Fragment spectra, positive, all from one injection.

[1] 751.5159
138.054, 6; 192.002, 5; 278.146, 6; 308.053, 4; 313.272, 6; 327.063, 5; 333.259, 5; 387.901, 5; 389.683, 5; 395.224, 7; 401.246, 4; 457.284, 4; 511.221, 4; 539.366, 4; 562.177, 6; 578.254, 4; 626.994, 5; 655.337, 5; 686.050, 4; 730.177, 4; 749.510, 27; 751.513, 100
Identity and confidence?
Unknown. Elutes at 466 s.

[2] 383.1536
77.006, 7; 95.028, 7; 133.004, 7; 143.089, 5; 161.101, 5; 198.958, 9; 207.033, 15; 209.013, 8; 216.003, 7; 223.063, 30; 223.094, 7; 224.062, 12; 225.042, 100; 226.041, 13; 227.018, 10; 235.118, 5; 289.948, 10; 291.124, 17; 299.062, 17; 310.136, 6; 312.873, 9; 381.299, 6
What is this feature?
Unassigned. Elutes at 599 s.

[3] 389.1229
89.061, 1; 159.123, 1; 197.006, 2 (C8H5O6+ (C12H16O2 lost)); 215.019, 1 (C8H7O7+ (C12H14O lost)); 228.840, 1; 299.104, 1; 317.061, 1; 326.041, 1; 328.101, 1; 341.069, 6; 343.043, 1; 344.026, 1; 356.088, 2; 357.065, 1; 358.060, 1; 359.074, 22 (C18H15O8+ (C2H6 lost)); 360.082, 4; 361.084, 1; 373.090, 2 (C19H17O8+ (CH4 lost)); 375.105, 2 (C19H19O8+ (CH2 lost)); 387.275, 5; 389.122, 100 (precursor)
Annotation?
Ion C20H21O8+, likely [M+H]+ of C20H20O8; structure open. Likely class: Flavonoids. (p = 0.97). Elutes at 363 s.
Candidates for C20H20O8 [M+H]+, with the chance of each: 5-Demethylnobiletin, COc1ccc(-c2cc(=O)c3c(O)c(OC)c(OC)c(OC)c3o2)cc1OC: 10%; UNII-8YB4C23QVN, COc1ccc(-c2cc(=O)c3c(OC)c(OC)c(O)c(OC)c3o2)cc1OC: 7%; something else: 83%

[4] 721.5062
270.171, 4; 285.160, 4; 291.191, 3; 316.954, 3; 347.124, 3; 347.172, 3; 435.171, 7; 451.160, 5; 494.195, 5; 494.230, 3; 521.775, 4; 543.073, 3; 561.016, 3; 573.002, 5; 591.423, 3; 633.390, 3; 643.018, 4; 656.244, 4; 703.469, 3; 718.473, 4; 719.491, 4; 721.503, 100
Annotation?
No confident match or formula. Elutes at 521 s.

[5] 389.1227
163.072, 1; 169.015, 1; 197.008, 3 (C8H5O6+ (C12H16O2 lost)); 229.046, 1; 313.066, 1; 315.053, 1; 327.091, 1; 328.058, 1; 328.095, 1; 331.074, 1; 341.063, 6 (C18H13O7+ (C2H8O lost)); 342.071, 1; 343.046, 1; 344.059, 1; 345.095, 1 (C18H17O7+ (C2H4O lost)); 356.085, 2; 359.076, 23 (C18H15O8+ (C2H6 lost)); 360.078, 4; 373.093, 2 (C19H17O8+ (CH4 lost)); 374.098, 3; 375.102, 1; 389.123, 100 (precursor)
Identity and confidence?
C20H20O8, seen as [M+H]+. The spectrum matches 5-Demethylnobiletin, COc1ccc(-c2cc(=O)c3c(O)c(OC)c(OC)c(OC)c3o2)cc1OC (MSI level 2). Elutes at 362 s.

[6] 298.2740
83.085, 10 (C6H11+); 121.105, 25; 123.114, 9; 142.092, 9; 149.097, 9 (C10H13O+ (C8H23NO lost)); 153.065, 10; 177.037, 8; 179.139, 10; 191.176, 8; 192.176, 6; 209.096, 7; 211.128, 9; 250.260, 17; 252.237, 7; 257.244, 7; 262.246, 7; 280.262, 100 (C18H34NO+ (H2O lost)); 280.338, 8; 281.271, 13; 282.266, 4
Which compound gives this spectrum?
Ion C18H36NO2+, likely [M+H]+ of C18H35NO2; structure open. (p = 0.92). Elutes at 380 s.

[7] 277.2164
79.054, 7 (C6H7+ (C12H22O2 lost)); 83.083, 5; 93.069, 11 (C7H9+ (C11H20O2 lost)); 97.102, 7; 101.095, 5 (C6H13O+ (C12H16O lost)); 105.068, 5 (C8H9+ (C10H20O2 lost)); 107.084, 17 (C8H11+ (C10H18O2 lost)); 119.085, 6 (C9H11+ (C9H18O2 lost)); 121.099, 16; 123.121, 5; 124.119, 5; 135.115, 33 (C10H15+ (C8H14O2 lost)); 147.111, 8; 149.134, 10; 161.133, 5 (C12H17+ (C6H12O2 lost)); 163.147, 7 (C12H19+ (C6H10O2 lost)); 171.118, 6; 223.056, 5; 235.167, 5 (C15H23O2+ (C3H6 lost)); 237.157, 6; 241.187, 5; 277.215, 100 (precursor)
What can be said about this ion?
The ion is C18H29O2+. (p = 0.99). Elutes at 410 s.

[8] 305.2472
79.053, 9 (C6H7+); 93.068, 23 (C7H9+); 107.060, 3; 107.087, 9 (C8H11+ (C12H22O2 lost)); 109.101, 7 (C8H13+ (C12H20O2 lost)); 111.116, 3 (C8H15+ (C12H18O2 lost)); 119.086, 5 (C9H11+ (C11H22O2 lost)); 121.101, 18 (C9H13+ (C11H20O2 lost)); 122.104, 6; 123.116, 6 (C9H15+ (C11H18O2 lost)); 135.117, 22 (C10H15+ (C10H18O2 lost)); 137.098, 4; 139.115, 3; 147.118, 7 (C11H15+ (C9H18O2 lost)); 149.131, 16 (C11H17+ (C9H16O2 lost)); 161.130, 3; 163.145, 13; 175.147, 7 (C13H19+ (C7H14O2 lost)); 223.187, 3; 241.185, 7; 259.207, 17 (C18H27O+ (C2H6O lost)); 305.246, 100 (precursor)
What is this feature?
The ion is C20H33O2+. (p = 0.99). Elutes at 523 s.

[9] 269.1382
81.069, 5 (C6H9+ (C8H12O5 lost)); 107.085, 94 (C8H11+ (C6H10O5 lost)); 109.102, 6 (C8H13+ (C6H8O5 lost)); 117.066, 28; 127.999, 8; 132.099, 6; 135.079, 80 (C9H11O+ (C5H10O4 lost)); 153.092, 7; 159.108, 7; 163.074, 100 (C10H11O2+ (C4H10O3 lost)); 164.077, 11; 173.052, 4; 181.081, 7; 181.123, 71 (C11H17O2+ (C3H4O3 lost)); 191.107, 5 (C12H15O2+ (C2H6O3 lost)); 195.101, 29 (C11H15O3+ (C3H6O2 lost)); 199.070, 5; 209.115, 25 (C12H17O3+ (C2H4O2 lost)); 213.117, 6; 218.035, 6; 237.100, 4; 241.141, 12 (C13H21O4+ (CO lost))
Which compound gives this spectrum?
The ion is C14H21O5+. (p = 1.00). Elutes at 341 s.

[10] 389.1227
163.074, 1 (C10H11O2+); 169.014, 2; 197.007, 3 (C8H5O6+ (C12H16O2 lost)); 313.066, 1; 316.059, 2; 327.080, 1; 328.093, 1; 329.028, 1; 331.085, 1; 341.064, 10 (C18H13O7+ (C2H8O lost)); 342.068, 2; 343.049, 1; 343.081, 1 (C18H15O7+ (C2H6O lost)); 344.048, 1; 356.087, 3; 359.076, 24 (C18H15O8+ (C2H6 lost)); 360.081, 4; 361.080, 1; 373.096, 1; 374.101, 3; 375.101, 2; 389.123, 100 (precursor)
Annotation?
[M+H]+ of 5-Demethylnobiletin (C20H20O8); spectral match. COc1ccc(-c2cc(=O)c3c(O)c(OC)c(OC)c(OC)c3o2)cc1OC. Elutes at 361 s.

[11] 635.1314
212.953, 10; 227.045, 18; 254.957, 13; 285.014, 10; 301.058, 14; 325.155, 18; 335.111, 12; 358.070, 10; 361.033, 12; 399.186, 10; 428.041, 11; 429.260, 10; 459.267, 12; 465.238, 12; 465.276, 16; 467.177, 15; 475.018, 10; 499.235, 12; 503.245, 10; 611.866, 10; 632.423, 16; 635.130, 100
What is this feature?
No confident match or formula. Elutes at 590 s.

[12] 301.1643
107.084, 55 (C8H11+ (C7H14O6 lost)); 109.062, 5; 117.069, 5 (C9H9+ (C6H16O6 lost)); 135.080, 79 (C9H11O+ (C6H14O5 lost)); 136.086, 4; 163.074, 100 (C10H11O2+ (C5H14O4 lost)); 164.078, 12; 167.107, 10 (C10H15O2+ (C5H10O4 lost)); 177.088, 8; 181.122, 93 (C11H17O2+ (C4H8O4 lost)); 182.124, 8; 191.104, 4; 195.102, 20 (C11H15O3+ (C4H10O3 lost)); 209.117, 55 (C12H17O3+ (C3H8O3 lost)); 210.122, 11; 213.115, 7; 237.101, 4; 241.143, 83 (C13H21O4+ (C2H4O2 lost)); 242.149, 11; 255.122, 9 (C13H19O5+ (C2H6O lost)); 269.139, 33 (C14H21O5+ (CH4O lost)); 270.138, 10
Identity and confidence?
Ion C15H25O6+, likely [M+H]+ of C15H24O6; structure open. (p = 0.97). Elutes at 340 s.

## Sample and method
Species: Citrus sinensis
Acquired on: maXis 4G
Extract: ethanol
Material: leaf
Strain: Valencia orange
Title: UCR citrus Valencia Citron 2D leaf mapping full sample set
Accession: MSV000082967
